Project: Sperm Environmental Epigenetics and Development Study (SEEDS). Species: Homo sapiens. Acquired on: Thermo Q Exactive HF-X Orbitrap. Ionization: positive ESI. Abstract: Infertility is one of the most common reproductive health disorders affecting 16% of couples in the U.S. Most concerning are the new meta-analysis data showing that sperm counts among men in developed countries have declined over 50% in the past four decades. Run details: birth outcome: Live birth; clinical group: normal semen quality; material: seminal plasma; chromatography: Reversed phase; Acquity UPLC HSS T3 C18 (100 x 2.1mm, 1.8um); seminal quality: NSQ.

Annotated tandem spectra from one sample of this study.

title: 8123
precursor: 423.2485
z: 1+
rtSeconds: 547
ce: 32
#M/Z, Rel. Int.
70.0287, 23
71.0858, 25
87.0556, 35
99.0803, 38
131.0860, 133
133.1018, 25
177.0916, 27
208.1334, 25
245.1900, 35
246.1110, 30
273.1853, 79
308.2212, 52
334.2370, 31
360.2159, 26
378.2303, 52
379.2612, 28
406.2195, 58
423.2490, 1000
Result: Ion C22H35N2O6+, likely [M+H]+ of C22H34N2O6; structure open. Estimated probability 0.96.
Peak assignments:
- 70.0287 C3H4NO+
- 71.0858 C5H11+
- 87.0556 C3H7N2O+
- 99.0803 C6H11O+
- 131.0860 C10H11+
- 133.1018 C10H13+
- 177.0916 C11H13O2+
- 208.1334 C12H18NO2+
- 245.1900 C17H25O+
- 273.1853 C18H25O2+
- 308.2212 C18H30NO3+
- 334.2370 C20H32NO3+ (loss of C2H3NO3)
- 360.2159 C21H30NO4+ (loss of CH5NO2)
- 423.2490 C22H35N2O6+ (precursor)

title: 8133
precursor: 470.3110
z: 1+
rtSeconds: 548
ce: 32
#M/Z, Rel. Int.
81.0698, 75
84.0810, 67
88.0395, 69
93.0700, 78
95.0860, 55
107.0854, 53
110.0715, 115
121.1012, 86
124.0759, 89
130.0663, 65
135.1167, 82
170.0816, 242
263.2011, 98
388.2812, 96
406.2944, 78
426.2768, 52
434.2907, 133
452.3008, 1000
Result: Ion C25H44NO7+, likely [M+H]+ of C25H43NO7; structure open. Estimated probability 0.80.
Peak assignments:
- 81.0698 C6H9+
- 84.0810 C5H10N+
- 88.0395 C3H6NO2+
- 93.0700 C7H9+
- 95.0860 C7H11+
- 107.0854 C8H11+
- 121.1012 C9H13+
- 124.0759 C7H10NO+
- 135.1167 C10H15+
- 170.0816 C8H12NO3+
- 263.2011 C17H27O2+
- 406.2944 C24H40NO4+ (loss of CH2O2 + H2O)
- 434.2907 C25H40NO5+ (loss of 2 H2O)
- 452.3008 C25H42NO6+ (loss of H2O)

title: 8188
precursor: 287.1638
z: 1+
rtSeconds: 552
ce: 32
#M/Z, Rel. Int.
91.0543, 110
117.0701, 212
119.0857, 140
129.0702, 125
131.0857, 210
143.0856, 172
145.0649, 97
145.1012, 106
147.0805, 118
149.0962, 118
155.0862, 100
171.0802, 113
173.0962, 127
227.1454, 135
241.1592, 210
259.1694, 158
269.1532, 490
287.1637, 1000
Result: The ion is C18H23O3+. Estimated probability 1.00.
Peak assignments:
- 91.0543 C7H7+
- 117.0701 C9H9+
- 119.0857 C9H11+
- 129.0702 C10H9+
- 131.0857 C10H11+
- 143.0856 C11H11+
- 145.0649 C10H9O+
- 145.1012 C11H13+
- 147.0805 C10H11O+
- 149.0962 C10H13O+
- 155.0862 C12H11+
- 171.0802 C12H11O+
- 173.0962 C12H13O+
- 241.1592 C17H21O+ (loss of CH2O2)
- 259.1694 C17H23O2+ (loss of CO)
- 269.1532 C18H21O2+ (loss of H2O)
- 287.1637 C18H23O3+ (precursor)

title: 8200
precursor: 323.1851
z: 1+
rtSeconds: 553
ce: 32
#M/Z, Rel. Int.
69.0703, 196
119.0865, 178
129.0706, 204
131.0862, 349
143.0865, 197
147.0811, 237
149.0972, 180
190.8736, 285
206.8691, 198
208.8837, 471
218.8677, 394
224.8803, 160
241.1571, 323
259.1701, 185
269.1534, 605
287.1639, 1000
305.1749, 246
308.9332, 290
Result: The ion is C18H27O5+. Another ion of the same compound would help confirm this. Estimated probability 0.93.
Peak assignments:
- 69.0703 C5H9+
- 119.0865 C9H11+
- 129.0706 C10H9+
- 131.0862 C10H11+
- 143.0865 C11H11+
- 147.0811 C10H11O+
- 149.0972 C10H13O+
- 259.1701 C17H23O2+ (loss of CH2O2 + H2O)
- 269.1534 C18H21O2+ (loss of 3 H2O)
- 287.1639 C18H23O3+ (loss of 2 H2O)
- 305.1749 C18H25O4+ (loss of H2O)

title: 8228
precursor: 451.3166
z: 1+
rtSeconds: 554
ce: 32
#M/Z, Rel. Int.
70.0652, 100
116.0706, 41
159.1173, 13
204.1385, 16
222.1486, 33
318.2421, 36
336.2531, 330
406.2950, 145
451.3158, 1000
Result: Best ion formula, uncertain: C25H43N2O5+. Estimated probability 0.87.
Peak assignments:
- 70.0652 C4H8N+
- 116.0706 C5H10NO2+
- 159.1173 C12H15+
- 204.1385 C13H18NO+
- 222.1486 C13H20NO2+
- 318.2421 C20H32NO2+
- 336.2531 C20H34NO3+
- 406.2950 C24H40NO4+ (loss of CH3NO)
- 451.3158 C25H43N2O5+ (precursor)

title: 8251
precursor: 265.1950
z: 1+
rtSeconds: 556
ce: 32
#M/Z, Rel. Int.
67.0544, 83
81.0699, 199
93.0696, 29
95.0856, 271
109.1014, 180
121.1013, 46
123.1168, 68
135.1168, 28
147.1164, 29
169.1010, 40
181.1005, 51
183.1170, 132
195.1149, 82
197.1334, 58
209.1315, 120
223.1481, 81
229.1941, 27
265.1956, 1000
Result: The ion is C20H25+. Estimated probability 0.92.
Peak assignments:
- 67.0544 C5H7+
- 81.0699 C6H9+
- 93.0696 C7H9+
- 95.0856 C7H11+
- 109.1014 C8H13+
- 121.1013 C9H13+
- 123.1168 C9H15+
- 135.1168 C10H15+
- 147.1164 C11H15+
- 169.1010 C13H13+ (loss of C7H12)
- 181.1005 C14H13+ (loss of C6H12)
- 183.1170 C14H15+ (loss of C6H10)
- 197.1334 C15H17+ (loss of C5H8)
- 223.1481 C17H19+ (loss of C3H6)
- 265.1956 C20H25+ (precursor)

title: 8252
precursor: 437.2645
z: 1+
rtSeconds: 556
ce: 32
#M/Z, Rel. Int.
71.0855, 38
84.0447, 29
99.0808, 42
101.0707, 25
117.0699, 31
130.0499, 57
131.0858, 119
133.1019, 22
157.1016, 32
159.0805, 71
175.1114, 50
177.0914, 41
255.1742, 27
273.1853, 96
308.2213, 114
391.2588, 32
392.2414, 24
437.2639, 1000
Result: Best ion formula, uncertain: C23H37N2O6+. Estimated probability 0.78.
Peak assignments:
- 71.0855 C5H11+
- 84.0447 C4H6NO+
- 99.0808 C6H11O+
- 101.0707 C4H9N2O+
- 117.0699 C9H9+
- 130.0499 C5H8NO3+
- 131.0858 C10H11+
- 133.1019 C10H13+
- 157.1016 C12H13+
- 159.0805 C11H11O+
- 175.1114 C12H15O+
- 177.0914 C11H13O2+
- 255.1742 C18H23O+
- 273.1853 C18H25O2+
- 308.2213 C18H30NO3+
- 391.2588 C22H35N2O4+ (loss of CH2O2)
- 437.2639 C23H37N2O6+ (precursor)

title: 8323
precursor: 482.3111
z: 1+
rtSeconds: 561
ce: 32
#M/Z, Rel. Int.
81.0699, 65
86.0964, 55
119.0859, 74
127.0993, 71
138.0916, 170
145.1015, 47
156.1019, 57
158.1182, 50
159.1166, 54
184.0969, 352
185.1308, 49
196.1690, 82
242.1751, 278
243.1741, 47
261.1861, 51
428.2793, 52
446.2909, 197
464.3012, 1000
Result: The ion is C26H44NO7+. Estimated probability 0.99.
Peak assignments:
- 81.0699 C6H9+
- 86.0964 C5H12N+
- 119.0859 C9H11+
- 138.0916 C8H12NO+
- 145.1015 C11H13+
- 156.1019 C8H14NO2+
- 158.1182 C8H16NO2+
- 159.1166 C12H15+
- 184.0969 C9H14NO3+
- 196.1690 C12H22NO+
- 242.1751 C13H24NO3+
- 243.1741 C17H23O+
- 261.1861 C17H25O2+
- 428.2793 C26H38NO4+ (loss of 3 H2O)
- 446.2909 C26H40NO5+ (loss of 2 H2O)
- 464.3012 C26H42NO6+ (loss of H2O)

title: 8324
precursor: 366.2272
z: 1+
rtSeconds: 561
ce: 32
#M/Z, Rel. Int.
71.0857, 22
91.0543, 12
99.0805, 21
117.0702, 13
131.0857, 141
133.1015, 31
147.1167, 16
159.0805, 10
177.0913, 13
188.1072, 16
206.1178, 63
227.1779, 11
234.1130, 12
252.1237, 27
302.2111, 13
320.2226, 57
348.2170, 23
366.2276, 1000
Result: Ion C20H32NO5+, likely [M+H]+ of C20H31NO5; structure open. Estimated probability 0.94.
Peak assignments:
- 71.0857 C5H11+
- 91.0543 C7H7+
- 99.0805 C6H11O+
- 117.0702 C9H9+
- 131.0857 C10H11+
- 133.1015 C10H13+
- 147.1167 C11H15+
- 159.0805 C11H11O+
- 177.0913 C11H13O2+
- 188.1072 C12H14NO+
- 206.1178 C12H16NO2+
- 234.1130 C13H16NO3+
- 252.1237 C13H18NO4+
- 302.2111 C19H28NO2+ (loss of CH2O2 + H2O)
- 320.2226 C19H30NO3+ (loss of CH2O2)
- 348.2170 C20H30NO4+ (loss of H2O)
- 366.2276 C20H32NO5+ (precursor)

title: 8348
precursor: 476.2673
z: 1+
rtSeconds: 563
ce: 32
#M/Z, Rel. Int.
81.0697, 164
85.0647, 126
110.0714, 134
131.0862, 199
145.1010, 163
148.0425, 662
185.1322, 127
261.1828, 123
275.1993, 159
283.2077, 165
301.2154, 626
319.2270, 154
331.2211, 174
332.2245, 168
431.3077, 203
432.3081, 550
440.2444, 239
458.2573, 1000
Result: Ion C23H42NO7S+, likely [M+H]+ of C23H41NO7S; structure open. Estimated probability 0.95.
Peak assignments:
- 81.0697 C6H9+
- 85.0647 C5H9O+
- 131.0862 C10H11+
- 145.1010 C11H13+
- 148.0425 C5H10NO2S+
- 185.1322 C14H17+
- 301.2154 C20H29O2+
- 319.2270 C20H31O3+
- 332.2245 C17H34NO3S+
- 458.2573 C23H40NO6S+ (loss of H2O)

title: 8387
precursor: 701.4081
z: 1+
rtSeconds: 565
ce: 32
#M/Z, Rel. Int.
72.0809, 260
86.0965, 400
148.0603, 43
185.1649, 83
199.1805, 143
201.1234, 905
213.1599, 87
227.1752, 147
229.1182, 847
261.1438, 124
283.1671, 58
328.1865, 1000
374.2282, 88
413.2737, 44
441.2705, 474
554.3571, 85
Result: Ion C32H57N6O11+, likely [M+H]+ of C32H56N6O11; structure open. Estimated probability 0.99.
Peak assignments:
- 72.0809 C4H10N+
- 86.0965 C5H12N+
- 148.0603 C5H10NO4+
- 185.1649 C10H21N2O+
- 199.1805 C11H23N2O+
- 201.1234 C9H17N2O3+
- 213.1599 C11H21N2O2+
- 227.1752 C12H23N2O2+
- 229.1182 C10H17N2O4+
- 261.1438 C11H21N2O5+
- 283.1671 C15H19N6+
- 328.1865 C15H26N3O5+
- 374.2282 C17H32N3O6+

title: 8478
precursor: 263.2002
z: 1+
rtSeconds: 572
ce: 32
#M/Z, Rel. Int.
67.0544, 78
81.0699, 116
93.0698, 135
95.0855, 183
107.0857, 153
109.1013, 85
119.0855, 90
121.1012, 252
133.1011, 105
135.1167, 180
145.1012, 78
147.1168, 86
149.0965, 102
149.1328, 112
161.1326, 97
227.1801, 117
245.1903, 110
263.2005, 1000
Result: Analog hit: FA 18:3;O | [M+H-H2O]+ | delta -14.0157 | -CH2. (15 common, 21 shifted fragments) That gives C17H27O2+. The link is tentative.
Peak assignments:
- 67.0544 C5H7+
- 81.0699 C6H9+
- 93.0698 C7H9+
- 95.0855 C7H11+
- 107.0857 C8H11+
- 109.1013 C8H13+
- 119.0855 C9H11+
- 121.1012 C9H13+
- 133.1011 C10H13+
- 135.1167 C10H15+
- 145.1012 C11H13+
- 147.1168 C11H15+
- 149.0965 C10H13O+
- 149.1328 C11H17+
- 161.1326 C12H17+
- 227.1801 C17H23+ (loss of 2 H2O)
- 245.1903 C17H25O+ (loss of H2O)
- 263.2005 C17H27O2+ (precursor)

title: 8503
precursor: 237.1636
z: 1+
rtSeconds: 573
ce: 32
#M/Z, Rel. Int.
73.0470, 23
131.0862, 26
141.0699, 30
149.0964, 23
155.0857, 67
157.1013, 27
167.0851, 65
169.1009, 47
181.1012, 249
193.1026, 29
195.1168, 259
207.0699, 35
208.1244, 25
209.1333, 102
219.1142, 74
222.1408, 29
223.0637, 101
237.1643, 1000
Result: The ion is C18H21+. Estimated probability 0.93.
Peak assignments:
- 131.0862 C10H11+
- 141.0699 C11H9+ (loss of C7H12)
- 155.0857 C12H11+ (loss of C6H10)
- 157.1013 C12H13+ (loss of C6H8)
- 167.0851 C13H11+ (loss of C5H10)
- 169.1009 C13H13+ (loss of C5H8)
- 181.1012 C14H13+ (loss of C4H8)
- 195.1168 C15H15+ (loss of C3H6)
- 209.1333 C16H17+ (loss of C2H4)
- 222.1408 C17H18+•
- 237.1643 C18H21+ (precursor)

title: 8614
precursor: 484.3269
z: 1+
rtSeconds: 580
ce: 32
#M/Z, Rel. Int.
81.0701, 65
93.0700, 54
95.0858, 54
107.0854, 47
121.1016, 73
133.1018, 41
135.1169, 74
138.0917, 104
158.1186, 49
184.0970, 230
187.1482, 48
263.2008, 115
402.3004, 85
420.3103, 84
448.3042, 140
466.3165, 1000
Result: Ion C26H46NO7+, likely [M+H]+ of C26H45NO7; structure open. Estimated probability 0.96.
Peak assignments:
- 81.0701 C6H9+
- 93.0700 C7H9+
- 95.0858 C7H11+
- 107.0854 C8H11+
- 121.1016 C9H13+
- 133.1018 C10H13+
- 135.1169 C10H15+
- 138.0917 C8H12NO+
- 158.1186 C8H16NO2+
- 184.0970 C9H14NO3+
- 187.1482 C14H19+
- 263.2008 C17H27O2+
- 402.3004 C25H40NO3+ (loss of CH6O4)
- 420.3103 C25H42NO4+ (loss of CH2O2 + H2O)
- 466.3165 C26H44NO6+ (loss of H2O)

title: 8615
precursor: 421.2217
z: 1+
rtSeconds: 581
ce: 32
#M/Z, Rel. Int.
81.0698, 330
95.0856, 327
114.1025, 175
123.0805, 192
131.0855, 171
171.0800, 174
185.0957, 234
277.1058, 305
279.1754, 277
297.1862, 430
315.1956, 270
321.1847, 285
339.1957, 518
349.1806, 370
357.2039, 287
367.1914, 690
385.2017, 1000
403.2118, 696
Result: Best ion formula, uncertain: C23H33O7+. Estimated probability 0.81.
Ranked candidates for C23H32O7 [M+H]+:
- Strophadogenin, CC12CCC3C(CCC4(O)CC(O)CCC34C=O)C1(O)CC(O)C2C1=CC(=O)OC1 (4%)
- CC12CCC3C(CCC4(O)CC(O)CCC34C(=O)O)C1(O)CCC2C1=CC(=O)OC1 (3%)
- CC12C(O)CC3C(CCC4(O)CC(O)CCC34C=O)C1(O)CCC2C1=CC(=O)OC1 (3%)
- other (90%)
Peak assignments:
- 81.0698 C6H9+
- 95.0856 C7H11+
- 123.0805 C8H11O+
- 131.0855 C10H11+
- 171.0800 C12H11O+
- 185.0957 C13H13O+
- 279.1754 C20H23O+
- 297.1862 C20H25O2+
- 315.1956 C20H27O3+
- 321.1847 C22H25O2+
- 339.1957 C22H27O3+ (loss of CH6O4)
- 349.1806 C23H25O3+ (loss of H8O4)
- 367.1914 C23H27O4+ (loss of 3 H2O)
- 385.2017 C23H29O5+ (loss of 2 H2O)
- 403.2118 C23H31O6+ (loss of H2O)

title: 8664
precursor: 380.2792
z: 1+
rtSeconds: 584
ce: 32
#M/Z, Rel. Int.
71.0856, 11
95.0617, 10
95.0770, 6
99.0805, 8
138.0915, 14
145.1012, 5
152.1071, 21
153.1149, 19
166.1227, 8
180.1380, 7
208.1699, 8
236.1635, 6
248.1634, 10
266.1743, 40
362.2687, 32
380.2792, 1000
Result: The ion is C22H38NO4+. Estimated probability 0.99.
Peak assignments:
- 71.0856 C5H11+
- 99.0805 C6H11O+
- 138.0915 C8H12NO+
- 145.1012 C11H13+
- 152.1071 C9H14NO+
- 166.1227 C10H16NO+
- 180.1380 C11H18NO+
- 208.1699 C13H22NO+
- 266.1743 C15H24NO3+
- 362.2687 C22H36NO3+ (loss of H2O)
- 380.2792 C22H38NO4+ (precursor)

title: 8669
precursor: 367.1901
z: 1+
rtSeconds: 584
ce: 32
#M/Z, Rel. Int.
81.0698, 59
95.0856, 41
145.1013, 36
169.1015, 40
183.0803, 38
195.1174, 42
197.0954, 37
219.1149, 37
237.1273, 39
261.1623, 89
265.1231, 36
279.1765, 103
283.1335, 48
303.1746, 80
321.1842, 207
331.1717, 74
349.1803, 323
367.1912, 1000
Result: The ion is C23H27O4+. Estimated probability 0.98.
Peak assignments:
- 81.0698 C6H9+
- 95.0856 C7H11+
- 145.1013 C11H13+
- 169.1015 C13H13+
- 183.0803 C13H11O+
- 195.1174 C15H15+
- 197.0954 C14H13O+
- 237.1273 C17H17O+
- 265.1231 C18H17O2+
- 283.1335 C18H19O3+ (loss of C5H8O)
- 303.1746 C22H23O+ (loss of CH2O2 + H2O)
- 321.1842 C22H25O2+ (loss of CH2O2)
- 349.1803 C23H25O3+ (loss of H2O)
- 367.1912 C23H27O4+ (precursor)

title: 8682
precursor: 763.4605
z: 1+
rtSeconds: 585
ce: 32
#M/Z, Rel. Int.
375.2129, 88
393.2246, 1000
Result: The ion is C40H68NaO12+. Estimated probability 0.94.
Peak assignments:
- 393.2246 C20H34NaO6+

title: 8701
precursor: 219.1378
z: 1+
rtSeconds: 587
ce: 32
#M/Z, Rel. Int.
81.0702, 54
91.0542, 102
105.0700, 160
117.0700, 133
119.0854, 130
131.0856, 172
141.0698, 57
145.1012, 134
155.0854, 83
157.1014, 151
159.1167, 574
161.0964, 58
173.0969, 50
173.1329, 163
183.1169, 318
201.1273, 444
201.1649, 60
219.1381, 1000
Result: The ion is C14H19O2+. Estimated probability 1.00.
Peak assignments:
- 81.0702 C6H9+
- 91.0542 C7H7+
- 105.0700 C8H9+
- 117.0700 C9H9+
- 119.0854 C9H11+
- 131.0856 C10H11+ (loss of C4H8O2)
- 141.0698 C11H9+ (loss of C3H10O2)
- 145.1012 C11H13+ (loss of C3H6O2)
- 155.0854 C12H11+ (loss of C2H8O2)
- 157.1014 C12H13+ (loss of C2H6O2)
- 159.1167 C12H15+ (loss of C2H4O2)
- 161.0964 C11H13O+ (loss of C3H6O)
- 173.0969 C12H13O+ (loss of C2H6O)
- 173.1329 C13H17+ (loss of CH2O2)
- 183.1169 C14H15+ (loss of 2 H2O)
- 201.1273 C14H17O+ (loss of H2O)
- 219.1381 C14H19O2+ (precursor)

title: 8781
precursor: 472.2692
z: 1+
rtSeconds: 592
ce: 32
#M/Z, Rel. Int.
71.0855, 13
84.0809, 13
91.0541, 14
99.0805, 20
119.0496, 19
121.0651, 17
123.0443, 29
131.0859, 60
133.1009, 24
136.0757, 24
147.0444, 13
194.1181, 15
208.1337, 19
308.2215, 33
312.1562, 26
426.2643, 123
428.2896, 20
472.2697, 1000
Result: The ion is C27H38NO6+. Estimated probability 0.99.
Peak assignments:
- 71.0855 C5H11+
- 84.0809 C5H10N+
- 91.0541 C7H7+
- 99.0805 C6H11O+
- 119.0496 C8H7O+
- 121.0651 C8H9O+
- 123.0443 C7H7O2+
- 131.0859 C10H11+
- 133.1009 C10H13+
- 136.0757 C8H10NO+
- 147.0444 C9H7O2+
- 194.1181 C11H16NO2+
- 208.1337 C12H18NO2+
- 308.2215 C18H30NO3+
- 312.1562 C16H24O6+•
- 426.2643 C26H36NO4+ (loss of CH2O2)
- 472.2697 C27H38NO6+ (precursor)

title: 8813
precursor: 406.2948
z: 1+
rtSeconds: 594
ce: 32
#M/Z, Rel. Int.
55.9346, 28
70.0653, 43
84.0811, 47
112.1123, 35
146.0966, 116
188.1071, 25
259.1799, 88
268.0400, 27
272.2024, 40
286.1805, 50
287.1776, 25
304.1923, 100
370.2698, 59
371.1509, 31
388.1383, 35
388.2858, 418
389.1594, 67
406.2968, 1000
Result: The ion is C24H40NO4+. Estimated probability 0.90.
Peak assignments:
- 70.0653 C4H8N+
- 84.0811 C5H10N+
- 112.1123 C7H14N+
- 146.0966 C10H12N+
- 188.1071 C12H14NO+
- 388.2858 C24H38NO3+ (loss of H2O)
- 406.2968 C24H40NO4+ (precursor)

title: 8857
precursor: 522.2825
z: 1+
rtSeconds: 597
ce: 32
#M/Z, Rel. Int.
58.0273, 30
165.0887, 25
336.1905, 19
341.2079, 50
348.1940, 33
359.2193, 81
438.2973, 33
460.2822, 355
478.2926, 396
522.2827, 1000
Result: Ion C29H41NNaO6+, likely [M+Na]+ of C29H41NO6; structure open. Estimated probability 0.91.
Peak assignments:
- 165.0887 C8H14NaO2+
- 341.2079 C20H30NaO3+
- 348.1940 C21H27NNaO2+
- 359.2193 C20H32NaO4+
- 438.2973 C26H41NNaO3+ (loss of C3O3)
- 460.2822 C28H39NNaO3+ (loss of CH2O3)
- 478.2926 C28H41NNaO4+ (loss of CO2)
- 522.2827 C29H41NNaO6+ (precursor)

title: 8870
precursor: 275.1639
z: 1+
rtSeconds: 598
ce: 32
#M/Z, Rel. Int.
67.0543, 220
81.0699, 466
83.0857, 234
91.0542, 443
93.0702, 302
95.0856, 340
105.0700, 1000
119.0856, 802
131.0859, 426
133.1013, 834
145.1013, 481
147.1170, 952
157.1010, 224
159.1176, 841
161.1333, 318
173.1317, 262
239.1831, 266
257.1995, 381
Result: The ion is C17H23O3+. Estimated probability 0.99.
Peak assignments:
- 67.0543 C5H7+
- 81.0699 C6H9+
- 83.0857 C6H11+
- 91.0542 C7H7+
- 93.0702 C7H9+
- 95.0856 C7H11+
- 105.0700 C8H9+
- 119.0856 C9H11+
- 131.0859 C10H11+
- 133.1013 C10H13+
- 145.1013 C11H13+
- 147.1170 C11H15+
- 157.1010 C12H13+
- 159.1176 C12H15+
- 161.1333 C12H17+
- 173.1317 C13H17+

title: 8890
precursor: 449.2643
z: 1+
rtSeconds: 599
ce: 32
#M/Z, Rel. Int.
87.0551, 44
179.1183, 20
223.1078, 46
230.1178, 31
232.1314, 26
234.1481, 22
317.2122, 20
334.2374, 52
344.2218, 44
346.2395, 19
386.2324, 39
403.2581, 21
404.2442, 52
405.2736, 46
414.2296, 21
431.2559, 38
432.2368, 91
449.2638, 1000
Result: Ion C24H37N2O6+, likely [M+H]+ of C24H36N2O6; structure open. Estimated probability 0.81.
Peak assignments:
- 87.0551 C3H7N2O+
- 179.1183 C10H15N2O+
- 223.1078 C11H15N2O3+
- 230.1178 C14H16NO2+
- 234.1481 C14H20NO2+
- 317.2122 C20H29O3+
- 334.2374 C20H32NO3+
- 344.2218 C21H30NO3+
- 386.2324 C23H32NO4+ (loss of CH5NO2)
- 403.2581 C23H35N2O4+ (loss of CH2O2)
- 404.2442 C23H34NO5+ (loss of CH3NO)
- 405.2736 C23H37N2O4+ (loss of CO2)
- 431.2559 C24H35N2O5+ (loss of H2O)
- 432.2368 C24H34NO6+ (loss of NH3)
- 449.2638 C24H37N2O6+ (precursor)

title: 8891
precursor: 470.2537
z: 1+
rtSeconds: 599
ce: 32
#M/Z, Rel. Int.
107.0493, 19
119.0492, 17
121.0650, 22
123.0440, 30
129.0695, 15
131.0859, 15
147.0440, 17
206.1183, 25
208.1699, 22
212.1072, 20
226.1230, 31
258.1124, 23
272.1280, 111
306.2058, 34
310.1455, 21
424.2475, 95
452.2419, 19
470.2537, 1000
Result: The ion is C27H36NO6+. Estimated probability 0.99.
Peak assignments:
- 107.0493 C7H7O+
- 119.0492 C8H7O+
- 121.0650 C8H9O+
- 123.0440 C7H7O2+
- 129.0695 C10H9+
- 131.0859 C10H11+
- 147.0440 C9H7O2+
- 206.1183 C12H16NO2+
- 208.1699 C13H22NO+
- 212.1072 C14H14NO+
- 226.1230 C15H16NO+
- 258.1124 C15H16NO3+
- 272.1280 C16H18NO3+
- 306.2058 C18H28NO3+
- 424.2475 C26H34NO4+ (loss of CH2O2)
- 452.2419 C27H34NO5+ (loss of H2O)
- 470.2537 C27H36NO6+ (precursor)

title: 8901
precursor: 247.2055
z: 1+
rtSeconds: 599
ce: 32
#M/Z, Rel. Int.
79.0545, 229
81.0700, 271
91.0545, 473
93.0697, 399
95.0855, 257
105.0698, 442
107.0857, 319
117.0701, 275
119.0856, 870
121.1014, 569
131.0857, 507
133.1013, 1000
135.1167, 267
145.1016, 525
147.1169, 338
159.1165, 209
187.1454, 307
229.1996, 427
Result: The ion is C17H27O+. Estimated probability 1.00.
Peak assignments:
- 79.0545 C6H7+
- 81.0700 C6H9+
- 91.0545 C7H7+
- 93.0697 C7H9+
- 95.0855 C7H11+
- 105.0698 C8H9+
- 107.0857 C8H11+
- 117.0701 C9H9+
- 119.0856 C9H11+
- 121.1014 C9H13+
- 131.0857 C10H11+
- 133.1013 C10H13+
- 135.1167 C10H15+
- 145.1016 C11H13+
- 147.1169 C11H15+
- 159.1165 C12H15+ (loss of C5H12O)

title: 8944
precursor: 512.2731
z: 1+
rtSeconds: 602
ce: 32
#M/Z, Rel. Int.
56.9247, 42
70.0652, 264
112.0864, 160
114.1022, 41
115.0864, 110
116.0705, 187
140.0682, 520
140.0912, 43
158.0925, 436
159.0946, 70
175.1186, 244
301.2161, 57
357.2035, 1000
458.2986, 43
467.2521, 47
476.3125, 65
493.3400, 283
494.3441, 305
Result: The ion is C26H39N3NaO6+. Another ion of the same compound would help confirm this. Estimated probability 0.93.
Peak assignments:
- 70.0652 C4H8N+
- 112.0864 C5H10N3+
- 114.1022 C5H12N3+
- 115.0864 C5H11N2O+
- 116.0705 C5H10NO2+
- 140.0682 C5H11NNaO2+
- 158.0925 C6H12N3O2+
- 301.2161 C20H29O2+
- 467.2521 C25H36N2NaO5+ (loss of CH3NO)

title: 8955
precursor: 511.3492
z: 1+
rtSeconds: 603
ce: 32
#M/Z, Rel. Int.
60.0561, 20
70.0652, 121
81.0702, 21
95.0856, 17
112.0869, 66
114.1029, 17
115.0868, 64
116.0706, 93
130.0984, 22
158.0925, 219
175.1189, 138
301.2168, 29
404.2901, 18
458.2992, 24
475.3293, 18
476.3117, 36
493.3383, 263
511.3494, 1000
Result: Ion C26H47N4O6+, likely [M+H]+ of C26H46N4O6; structure open. Estimated probability 0.95.
Ranked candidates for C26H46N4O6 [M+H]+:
- CCCCCC(O)C=CC1C(O)CC(=O)C1CCCCCCC(=O)NC(CCCNC(=N)N)C(=O)O (in silico) (9%)
- CCCCCC(O)C=CC1C2CC(OO2)C1CCCCCCC(=O)NC(CCCNC(=N)N)C(=O)O (in silico) (3%)
- other (88%)
Peak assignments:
- 70.0652 C4H8N+
- 81.0702 C6H9+
- 95.0856 C7H11+
- 112.0869 C5H10N3+
- 114.1029 C5H12N3+
- 115.0868 C5H11N2O+
- 116.0706 C5H10NO2+
- 130.0984 C5H12N3O+
- 158.0925 C6H12N3O2+
- 175.1189 C6H15N4O2+
- 301.2168 C20H29O2+
- 404.2901 C23H38N3O3+
- 475.3293 C26H43N4O4+ (loss of 2 H2O)
- 476.3117 C26H42N3O5+ (loss of H2O + NH3)
- 493.3383 C26H45N4O5+ (loss of H2O)
- 511.3494 C26H47N4O6+ (precursor)

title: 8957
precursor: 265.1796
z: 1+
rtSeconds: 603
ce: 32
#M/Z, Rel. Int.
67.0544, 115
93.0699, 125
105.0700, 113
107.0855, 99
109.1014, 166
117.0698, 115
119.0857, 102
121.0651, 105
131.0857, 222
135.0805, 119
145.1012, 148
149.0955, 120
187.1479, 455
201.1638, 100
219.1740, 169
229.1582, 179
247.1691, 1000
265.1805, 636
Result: The ion is C16H25O3+. Estimated probability 1.00.
Peak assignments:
- 67.0544 C5H7+
- 93.0699 C7H9+
- 105.0700 C8H9+
- 107.0855 C8H11+
- 109.1014 C8H13+
- 117.0698 C9H9+
- 119.0857 C9H11+
- 121.0651 C8H9O+
- 131.0857 C10H11+
- 135.0805 C9H11O+
- 145.1012 C11H13+
- 149.0955 C10H13O+
- 187.1479 C14H19+ (loss of C2H6O3)
- 201.1638 C15H21+ (loss of CH2O2 + H2O)
- 219.1740 C15H23O+ (loss of CH2O2)
- 229.1582 C16H21O+ (loss of 2 H2O)
- 247.1691 C16H23O2+ (loss of H2O)
- 265.1805 C16H25O3+ (precursor)
